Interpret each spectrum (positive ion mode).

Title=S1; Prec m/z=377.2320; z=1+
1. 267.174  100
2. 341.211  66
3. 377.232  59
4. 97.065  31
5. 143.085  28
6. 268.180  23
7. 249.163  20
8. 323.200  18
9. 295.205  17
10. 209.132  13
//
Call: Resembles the [M+H]+ spectrum of 18-hydroxycortisol (CC12CCC(=O)C=C1CCC1C2C(O)CC2(CO)C1CCC2(O)C(=O)CO, m/z 379.2115); the precursor differs by +CH2 -O. That gives C22H32O5 ([M+H]+). The link is tentative. RT = 239 s.
Peak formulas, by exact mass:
- m/z 377.232 precursor
- m/z 341.211 C22H29O3+ loss of 2 H2O
- m/z 323.200 C22H27O2+ loss of 3 H2O
- m/z 295.205 C21H27O+ loss of CH6O4
- m/z 267.174 C19H23O+ loss of C3H10O4
- m/z 249.163 C19H21+ loss of C3H12O5
- m/z 143.085 C11H11+
- m/z 97.065 C6H9O+

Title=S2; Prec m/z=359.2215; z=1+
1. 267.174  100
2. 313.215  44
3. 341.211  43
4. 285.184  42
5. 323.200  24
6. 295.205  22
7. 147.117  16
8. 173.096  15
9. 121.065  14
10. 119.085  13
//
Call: Likely formula C22H30O4 ([M+H]+, ion C22H31O4+). RT = 243 s.
Peak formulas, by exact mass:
- m/z 341.211 C22H29O3+ loss of H2O
- m/z 323.200 C22H27O2+ loss of 2 H2O
- m/z 313.215 C21H29O2+ loss of CH2O2
- m/z 295.205 C21H27O+ loss of CH2O2 + H2O
- m/z 285.184 C19H25O2+ loss of C3H6O2
- m/z 267.174 C19H23O+ loss of C3H8O3
- m/z 173.096 C12H13O+ loss of C10H18O3
- m/z 147.117 C11H15+
- m/z 121.065 C8H9O+
- m/z 119.085 C9H11+
Candidates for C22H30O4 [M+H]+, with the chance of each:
- CC(C(=O)O)C1CCC2C3CC(O)C4=CC(=O)C=CC4(C)C3CCC12C (5%)
- 9alpha-hydroxy-3-oxo-23,24-bisnorchola-1,4-dien-22-oate, CC(C(=O)O)C1CCC2C3CCC4=CC(=O)C=CC4(C)C3(O)CCC12C (5%)
- not listed (90%)

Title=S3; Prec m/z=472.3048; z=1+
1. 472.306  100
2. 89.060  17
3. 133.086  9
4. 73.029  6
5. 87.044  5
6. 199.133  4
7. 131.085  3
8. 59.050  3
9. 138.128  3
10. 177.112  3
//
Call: Ion formula C28H42NO5+; adduct and structure open. RT = 250 s.
Peak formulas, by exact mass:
- m/z 472.306 precursor
- m/z 199.133 C11H19O3+
- m/z 138.128 C9H16N+
- m/z 131.085 C10H11+
- m/z 87.044 C4H7O2+
- m/z 73.029 C3H5O2+
- m/z 59.050 C3H7O+

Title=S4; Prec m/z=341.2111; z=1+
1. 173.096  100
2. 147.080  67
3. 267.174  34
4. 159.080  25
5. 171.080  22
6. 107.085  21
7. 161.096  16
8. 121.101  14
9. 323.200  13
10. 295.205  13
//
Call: Ion formula C22H29O3+; adduct and structure open. Class: Steroids and steroid derivatives. RT = 256 s.
Peak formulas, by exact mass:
- m/z 323.200 C22H27O2+ loss of H2O
- m/z 295.205 C21H27O+ loss of CH2O2
- m/z 267.174 C19H23O+ loss of C3H6O2
- m/z 173.096 C12H13O+ loss of C10H16O2
- m/z 171.080 C12H11O+ loss of C10H18O2
- m/z 161.096 C11H13O+ loss of C11H16O2
- m/z 159.080 C11H11O+ loss of C11H18O2
- m/z 147.080 C10H11O+ loss of C12H18O2
- m/z 121.101 C9H13+
- m/z 107.085 C8H11+

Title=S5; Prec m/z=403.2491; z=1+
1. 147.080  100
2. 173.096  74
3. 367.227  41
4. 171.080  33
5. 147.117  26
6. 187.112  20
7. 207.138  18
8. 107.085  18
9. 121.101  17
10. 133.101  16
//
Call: Likely formula C24H34O5 ([M+H]+, ion C24H35O5+). Class: Steroids and steroid derivatives. RT = 258 s.
Peak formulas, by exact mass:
- m/z 367.227 C24H31O3+ loss of 2 H2O
- m/z 207.138 C13H19O2+ loss of C11H16O3
- m/z 187.112 C13H15O+
- m/z 173.096 C12H13O+
- m/z 171.080 C12H11O+
- m/z 147.117 C11H15+
- m/z 147.080 C10H11O+
- m/z 121.101 C9H13+
- m/z 107.085 C8H11+

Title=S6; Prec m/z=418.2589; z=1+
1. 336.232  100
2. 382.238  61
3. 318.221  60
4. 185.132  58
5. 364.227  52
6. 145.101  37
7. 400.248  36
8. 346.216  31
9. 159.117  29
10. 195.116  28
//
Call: Likely formula C24H35NO5 ([M+H]+, ion C24H36NO5+). RT = 260 s.
Peak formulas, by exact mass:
- m/z 400.248 C24H34NO4+ loss of H2O
- m/z 382.238 C24H32NO3+ loss of 2 H2O
- m/z 364.227 C24H30NO2+ loss of 3 H2O
- m/z 346.216 C24H28NO+ loss of H8O4
- m/z 336.232 C23H30NO+ loss of CH6O4
- m/z 318.221 C23H28N+ loss of CH8O5
- m/z 195.116 C15H15+
- m/z 185.132 C14H17+
- m/z 159.117 C12H15+
- m/z 145.101 C11H13+

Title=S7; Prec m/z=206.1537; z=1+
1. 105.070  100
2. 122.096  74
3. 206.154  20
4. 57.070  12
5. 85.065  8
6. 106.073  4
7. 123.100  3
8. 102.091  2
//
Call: Likely formula C13H19NO ([M+H]+, ion C13H20NO+). Class: Fatty Acyls. RT = 262 s.
Peak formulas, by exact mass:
- m/z 206.154 precursor
- m/z 122.096 C8H12N+ loss of C5H8O
- m/z 105.070 C8H9+ loss of C5H11NO
- m/z 85.065 C5H9O+ loss of C8H11N
- m/z 57.070 C4H9+ loss of C9H11NO
Candidates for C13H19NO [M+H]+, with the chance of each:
- N-(2-phenylethyl)pentanamide, CCCCC(=O)NCCc1ccccc1 (19%)
- 3-methyl-n-(2-phenylethyl)butanamide, CC(C)CC(=O)NCCc1ccccc1 (19%)
- 2-Methylbutyric acid 2-phenylethylamide, CCC(C)C(=O)NCCc1ccccc1 (3%)
- not listed (59%)

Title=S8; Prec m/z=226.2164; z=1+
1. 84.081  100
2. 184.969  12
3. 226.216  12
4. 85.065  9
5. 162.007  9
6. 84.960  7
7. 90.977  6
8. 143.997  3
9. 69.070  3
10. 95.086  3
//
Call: Ion formula C14H28NO+; adduct and structure open. RT = 264 s.
Peak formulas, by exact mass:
- m/z 226.216 precursor
- m/z 85.065 C5H9O+ loss of C9H19N
- m/z 84.081 C5H10N+ loss of C9H18O

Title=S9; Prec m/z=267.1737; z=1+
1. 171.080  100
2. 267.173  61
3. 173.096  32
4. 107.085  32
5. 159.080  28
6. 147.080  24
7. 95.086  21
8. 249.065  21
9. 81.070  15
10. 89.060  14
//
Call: Ion formula C19H23O+; adduct and structure open. Class: Steroids and steroid derivatives. RT = 266 s.
Peak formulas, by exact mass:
- m/z 267.173 precursor
- m/z 173.096 C12H13O+ loss of C7H10
- m/z 171.080 C12H11O+ loss of C7H12
- m/z 159.080 C11H11O+ loss of C8H12
- m/z 147.080 C10H11O+ loss of C9H12
- m/z 107.085 C8H11+ loss of C11H12O
- m/z 95.086 C7H11+ loss of C12H12O
- m/z 81.070 C6H9+ loss of C13H14O

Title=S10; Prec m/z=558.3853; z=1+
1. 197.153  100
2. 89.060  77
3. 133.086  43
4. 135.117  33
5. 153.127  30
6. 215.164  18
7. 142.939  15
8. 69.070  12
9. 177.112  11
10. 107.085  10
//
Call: Likely formula C26H52O11 ([M+NH4]+, ion C26H56NO11+). RT = 268 s.
Peak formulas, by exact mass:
- m/z 215.164 C12H23O3+
- m/z 197.153 C12H21O2+
- m/z 177.112 C8H17O4+
- m/z 153.127 C10H17O+
- m/z 135.117 C10H15+
- m/z 107.085 C8H11+
- m/z 89.060 C4H9O2+
- m/z 69.070 C5H9+
Candidates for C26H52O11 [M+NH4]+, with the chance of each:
- O=C(CCCCCCCCCO)OCCOCCOCCOCCOCCOCCOCCOCCO (in silico) (14%)
- not listed (86%)

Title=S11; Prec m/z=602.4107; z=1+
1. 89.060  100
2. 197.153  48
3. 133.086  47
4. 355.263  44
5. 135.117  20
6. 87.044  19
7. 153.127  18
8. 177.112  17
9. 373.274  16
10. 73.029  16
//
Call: Likely formula C28H56O12 ([M+NH4]+, ion C28H60NO12+). RT = 271 s.
Peak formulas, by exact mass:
- m/z 197.153 C12H21O2+
- m/z 177.112 C8H17O4+
- m/z 153.127 C10H17O+
- m/z 135.117 C10H15+
- m/z 89.060 C4H9O2+
- m/z 87.044 C4H7O2+
- m/z 73.029 C3H5O2+

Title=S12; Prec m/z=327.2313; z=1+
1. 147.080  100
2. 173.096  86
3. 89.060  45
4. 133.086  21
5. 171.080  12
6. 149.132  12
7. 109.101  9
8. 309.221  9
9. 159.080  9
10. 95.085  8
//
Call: Ion formula C22H31O2+; adduct and structure open. Class: Steroids and steroid derivatives. RT = 273 s.
Peak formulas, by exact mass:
- m/z 309.221 C22H29O+ loss of H2O
- m/z 173.096 C12H13O+ loss of C10H18O
- m/z 171.080 C12H11O+ loss of C10H20O
- m/z 159.080 C11H11O+ loss of C11H20O
- m/z 149.132 C11H17+ loss of C11H14O2
- m/z 147.080 C10H11O+ loss of C12H20O
- m/z 109.101 C8H13+
- m/z 95.085 C7H11+

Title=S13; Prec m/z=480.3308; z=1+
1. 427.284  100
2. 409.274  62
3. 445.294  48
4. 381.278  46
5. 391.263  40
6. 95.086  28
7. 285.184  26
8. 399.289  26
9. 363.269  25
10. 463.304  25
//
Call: Ion formula C27H46NO6+; adduct and structure open. RT = 275 s.
Peak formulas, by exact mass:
- m/z 463.304 C27H43O6+ loss of NH3
- m/z 445.294 C27H41O5+ loss of H2O + NH3
- m/z 427.284 C27H39O4+ loss of 2 H2O + NH3
- m/z 409.274 C27H37O3+ loss of H9NO3
- m/z 399.289 C26H39O3+ loss of CH7NO3
- m/z 391.263 C27H35O2+ loss of H11NO4
- m/z 381.278 C26H37O2+ loss of CH9NO4
- m/z 363.269 C26H35O+ loss of CH11NO5
- m/z 95.086 C7H11+

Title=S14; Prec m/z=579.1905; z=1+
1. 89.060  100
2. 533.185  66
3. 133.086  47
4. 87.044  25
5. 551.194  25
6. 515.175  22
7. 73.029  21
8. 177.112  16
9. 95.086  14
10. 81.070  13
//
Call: Level 4: C24H35O16+. RT = 279 s.
Peak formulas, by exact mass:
- m/z 551.194 C23H35O15+ loss of CO
- m/z 533.185 C23H33O14+ loss of CH2O2
- m/z 515.175 C23H31O13+ loss of CH2O2 + H2O
- m/z 177.112 C8H17O4+
- m/z 95.086 C7H11+
- m/z 89.060 C4H9O2+
- m/z 87.044 C4H7O2+
- m/z 81.070 C6H9+
- m/z 73.029 C3H5O2+

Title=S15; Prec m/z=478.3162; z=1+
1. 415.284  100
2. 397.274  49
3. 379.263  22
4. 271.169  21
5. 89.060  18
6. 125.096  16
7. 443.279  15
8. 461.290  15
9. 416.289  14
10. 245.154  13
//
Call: Likely formula C27H40O6 ([M+NH4]+, ion C27H44NO6+). RT = 282 s.
Peak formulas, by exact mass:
- m/z 461.290 C27H41O6+ loss of NH3
- m/z 443.279 C27H39O5+ loss of H2O + NH3
- m/z 415.284 C26H39O4+ loss of CH5NO2
- m/z 397.274 C26H37O3+ loss of CH7NO3
- m/z 379.263 C26H35O2+ loss of CH9NO4
- m/z 271.169 C18H23O2+
- m/z 245.154 C16H21O2+
- m/z 125.096 C8H13O+

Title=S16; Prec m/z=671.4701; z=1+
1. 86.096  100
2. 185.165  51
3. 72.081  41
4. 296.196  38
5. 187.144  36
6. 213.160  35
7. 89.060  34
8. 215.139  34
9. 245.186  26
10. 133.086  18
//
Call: Likely formula C33H62N6O8 ([M+H]+, ion C33H63N6O8+). Class: Carboxylic acids and derivatives. RT = 285 s.
Peak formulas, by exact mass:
- m/z 296.196 C15H26N3O3+
- m/z 245.186 C12H25N2O3+
- m/z 215.139 C10H19N2O3+
- m/z 213.160 C11H21N2O2+
- m/z 187.144 C9H19N2O2+
- m/z 185.165 C10H21N2O+
- m/z 86.096 C5H12N+
- m/z 72.081 C4H10N+

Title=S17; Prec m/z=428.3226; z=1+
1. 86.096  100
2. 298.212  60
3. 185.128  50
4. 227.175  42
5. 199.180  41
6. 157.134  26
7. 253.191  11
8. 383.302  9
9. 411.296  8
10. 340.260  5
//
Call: Ion formula C21H42N5O4+; adduct and structure open. RT = 287 s.
Peak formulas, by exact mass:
- m/z 411.296 C21H39N4O4+ loss of NH3
- m/z 383.302 C20H39N4O3+ loss of CH3NO
- m/z 340.260 C18H34N3O3+ loss of C3H8N2O
- m/z 298.212 C15H28N3O3+ loss of C6H14N2O
- m/z 253.191 C14H25N2O2+ loss of C7H17N3O2
- m/z 227.175 C12H23N2O2+
- m/z 199.180 C11H23N2O+
- m/z 185.128 C9H17N2O2+
- m/z 157.134 C8H17N2O+
- m/z 86.096 C5H12N+

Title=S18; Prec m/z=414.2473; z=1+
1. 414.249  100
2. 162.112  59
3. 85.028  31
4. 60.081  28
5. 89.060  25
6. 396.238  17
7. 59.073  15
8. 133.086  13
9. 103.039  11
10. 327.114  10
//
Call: Likely formula C21H35NO7 ([M+H]+, ion C21H36NO7+). RT = 296 s.
Peak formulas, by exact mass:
- m/z 414.249 precursor
- m/z 396.238 C21H34NO6+ loss of H2O
- m/z 162.112 C7H16NO3+
- m/z 103.039 C4H7O3+
- m/z 89.060 C4H9O2+
- m/z 85.028 C4H5O2+
- m/z 60.081 C3H10N+

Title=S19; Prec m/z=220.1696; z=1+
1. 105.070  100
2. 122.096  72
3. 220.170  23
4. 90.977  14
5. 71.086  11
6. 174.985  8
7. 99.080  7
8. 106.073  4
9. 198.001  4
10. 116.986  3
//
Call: Likely formula C14H21NO ([M+H]+, ion C14H22NO+). RT = 297 s.
Peak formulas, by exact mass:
- m/z 220.170 precursor
- m/z 122.096 C8H12N+ loss of C6H10O
- m/z 105.070 C8H9+ loss of C6H13NO
- m/z 99.080 C6H11O+ loss of C8H11N
- m/z 71.086 C5H11+ loss of C9H11NO
Candidates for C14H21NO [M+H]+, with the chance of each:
- 3-methyl-N-(2-phenylethyl)pentanamide, CCC(C)CC(=O)NCCc1ccccc1 (13%)
- Phenylethylamide 219.2, CCCCCC(=O)NCCc1ccccc1 (9%)
- not listed (78%)

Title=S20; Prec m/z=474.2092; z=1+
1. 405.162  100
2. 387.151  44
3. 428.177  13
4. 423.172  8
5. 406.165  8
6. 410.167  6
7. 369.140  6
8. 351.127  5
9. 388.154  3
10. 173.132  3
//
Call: No confident match or formula. RT = 319 s

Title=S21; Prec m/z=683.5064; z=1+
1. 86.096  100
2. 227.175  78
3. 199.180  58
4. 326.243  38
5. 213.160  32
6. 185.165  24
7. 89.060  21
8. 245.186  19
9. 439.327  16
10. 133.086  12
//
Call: Likely formula C35H66N6O7 ([M+H]+, ion C35H67N6O7+). RT = 322 s.
Peak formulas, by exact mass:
- m/z 439.327 C23H43N4O4+
- m/z 326.243 C17H32N3O3+
- m/z 245.186 C12H25N2O3+
- m/z 227.175 C12H23N2O2+
- m/z 213.160 C11H21N2O2+
- m/z 199.180 C11H23N2O+
- m/z 185.165 C10H21N2O+
- m/z 86.096 C5H12N+

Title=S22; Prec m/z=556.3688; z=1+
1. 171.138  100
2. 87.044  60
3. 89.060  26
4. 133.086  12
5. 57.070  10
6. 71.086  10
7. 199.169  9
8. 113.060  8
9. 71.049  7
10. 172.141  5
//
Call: Likely formula C26H50O11 ([M+NH4]+, ion C26H54NO11+). RT = 346 s.
Peak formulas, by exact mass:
- m/z 199.169 C12H23O2+
- m/z 171.138 C10H19O2+
- m/z 113.060 C6H9O2+
- m/z 89.060 C4H9O2+
- m/z 87.044 C4H7O2+
- m/z 71.086 C5H11+
- m/z 71.049 C4H7O+
- m/z 57.070 C4H9+
Candidates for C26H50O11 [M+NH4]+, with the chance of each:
- CCCCCCCC(=O)OCCOCCOCCOCCOCCOCCOCCOCCOC(C)=O (10%)
- CCCCC(CC)C(=O)OCCOCCOCCOCCOCCOCCOCCOCCOC(C)=O (9%)
- CCCCCCCC(=O)OCCOCCOCCOCCOCCOCCOCCOCCC(=O)OC (4%)
- CCCCCCCCCC(=O)OCCOCCOCCOCCOCCOCCOCCOCC(=O)O (3%)
- not listed (74%)

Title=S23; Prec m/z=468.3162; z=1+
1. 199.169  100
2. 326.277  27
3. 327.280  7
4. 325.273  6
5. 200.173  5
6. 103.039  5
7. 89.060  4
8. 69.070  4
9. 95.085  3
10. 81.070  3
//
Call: Likely formula C22H42O9 ([M+NH4]+, ion C22H46NO9+). RT = 356 s.
Peak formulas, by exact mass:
- m/z 325.273 C20H37O3+ loss of C2H9NO6
- m/z 199.169 C12H23O2+
- m/z 103.039 C4H7O3+
- m/z 89.060 C4H9O2+
Candidates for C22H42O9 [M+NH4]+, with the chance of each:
- CCCCCCCCCC(=O)OCCOCCOCCOCCOCCOCC(=O)O (50%)
- not listed (50%)

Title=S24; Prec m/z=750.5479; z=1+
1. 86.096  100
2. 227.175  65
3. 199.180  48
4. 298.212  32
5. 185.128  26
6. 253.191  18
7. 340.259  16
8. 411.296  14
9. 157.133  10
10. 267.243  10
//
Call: Likely formula C39H71N7O7 ([M+H]+, ion C39H72N7O7+). Class: Carboxylic acids and derivatives. RT = 374 s.
Peak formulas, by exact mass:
- m/z 411.296 C21H39N4O4+
- m/z 340.259 C18H34N3O3+
- m/z 298.212 C15H28N3O3+
- m/z 267.243 C16H31N2O+
- m/z 253.191 C14H25N2O2+
- m/z 227.175 C12H23N2O2+
- m/z 199.180 C11H23N2O+
- m/z 185.128 C9H17N2O2+
- m/z 157.133 C8H17N2O+
- m/z 86.096 C5H12N+
Candidates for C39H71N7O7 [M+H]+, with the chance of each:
- CC(C)CC1NC(=O)C(C)NC(=O)C(CC(C)C)NC(=O)C(CC(C)C)NC(=O)C(CC(C)C)NC(=O)C(CC(C)C)NC(=O)C(CC(C)C)NC1=O (in silico) (13%)
- not listed (87%)

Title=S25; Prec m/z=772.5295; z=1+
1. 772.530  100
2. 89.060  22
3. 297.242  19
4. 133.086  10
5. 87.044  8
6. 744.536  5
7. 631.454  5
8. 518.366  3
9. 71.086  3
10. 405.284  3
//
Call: Likely formula C39H71N7O7 ([M+Na]+, ion C39H71N7NaO7+). Class: Carboxylic acids and derivatives. Another ion of the same compound would help confirm this. RT = 374 s.
Peak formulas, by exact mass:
- m/z 772.530 precursor
- m/z 744.536 C38H71N7NaO6+ loss of CO
- m/z 297.242 C18H33O3+
- m/z 87.044 C4H7O2+
- m/z 71.086 C5H11+

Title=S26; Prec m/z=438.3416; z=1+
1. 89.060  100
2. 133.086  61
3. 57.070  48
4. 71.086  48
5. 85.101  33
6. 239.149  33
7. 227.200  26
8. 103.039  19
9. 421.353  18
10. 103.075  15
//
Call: Likely formula C22H44O7 ([M+NH4]+, ion C22H48NO7+). Class: Carboxylic acids and derivatives. RT = 417 s.
Peak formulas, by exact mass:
- m/z 239.149 C10H23O6+ loss of C12H25NO
- m/z 227.200 C14H27O2+
- m/z 103.075 C5H11O2+
- m/z 103.039 C4H7O3+
- m/z 89.060 C4H9O2+
- m/z 85.101 C6H13+
- m/z 71.086 C5H11+
- m/z 57.070 C4H9+
Candidates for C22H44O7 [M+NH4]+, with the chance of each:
- 3,6,9,12,15-Pentaoxaheptacosanoicacid, CCCCCCCCCCCCOCCOCCOCCOCCOCC(=O)O (30%)
- CCCCCCCCCCCCOC(=O)COCCOCCOCCOCCO (in silico) (4%)
- not listed (66%)

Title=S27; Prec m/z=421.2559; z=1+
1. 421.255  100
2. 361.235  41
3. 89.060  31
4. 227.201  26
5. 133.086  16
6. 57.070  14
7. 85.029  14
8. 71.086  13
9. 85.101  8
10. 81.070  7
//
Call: Likely formula C22H38O6 ([M+Na]+, ion C22H38NaO6+). RT = 424 s.
Peak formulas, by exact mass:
- m/z 421.255 precursor
- m/z 361.235 C20H34NaO4+ loss of C2H4O2
- m/z 227.201 C14H27O2+ loss of C8H11NaO4
- m/z 85.101 C6H13+
- m/z 85.029 C4H5O2+
- m/z 81.070 C6H9+
- m/z 71.086 C5H11+
- m/z 57.070 C4H9+

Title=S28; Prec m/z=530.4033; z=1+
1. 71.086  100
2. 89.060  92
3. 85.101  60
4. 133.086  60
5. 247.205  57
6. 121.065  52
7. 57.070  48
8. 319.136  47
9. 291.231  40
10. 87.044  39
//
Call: Likely formula C29H52O7 ([M+NH4]+, ion C29H56NO7+). RT = 436 s.
Peak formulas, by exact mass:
- m/z 291.231 C19H31O2+
- m/z 247.205 C17H27O+
- m/z 121.065 C8H9O+
- m/z 87.044 C4H7O2+
- m/z 85.101 C6H13+
- m/z 71.086 C5H11+
- m/z 57.070 C4H9+
Candidates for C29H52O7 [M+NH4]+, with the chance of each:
- CCCCCCCCCc1ccc(OCCOCCOCCOCCOCCOCCOCC)cc1 (6%)
- CCCCCCCCCCCc1ccc(OCCOCCOCCOCCOCCOCCO)cc1 (in silico) (5%)
- not listed (89%)

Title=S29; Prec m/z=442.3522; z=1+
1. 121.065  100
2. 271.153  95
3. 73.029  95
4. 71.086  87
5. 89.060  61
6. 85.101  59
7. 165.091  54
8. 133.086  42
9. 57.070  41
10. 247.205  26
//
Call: Ion formula C25H48NO5+; adduct and structure open. RT = 441 s.
Peak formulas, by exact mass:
- m/z 271.153 C14H23O5+ loss of C11H25N
- m/z 165.091 C10H13O2+
- m/z 121.065 C8H9O+
- m/z 85.101 C6H13+
- m/z 73.029 C3H5O2+
- m/z 71.086 C5H11+
- m/z 57.070 C4H9+

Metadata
Sample origin: Homo sapiens
MS platform: Q Exactive
Study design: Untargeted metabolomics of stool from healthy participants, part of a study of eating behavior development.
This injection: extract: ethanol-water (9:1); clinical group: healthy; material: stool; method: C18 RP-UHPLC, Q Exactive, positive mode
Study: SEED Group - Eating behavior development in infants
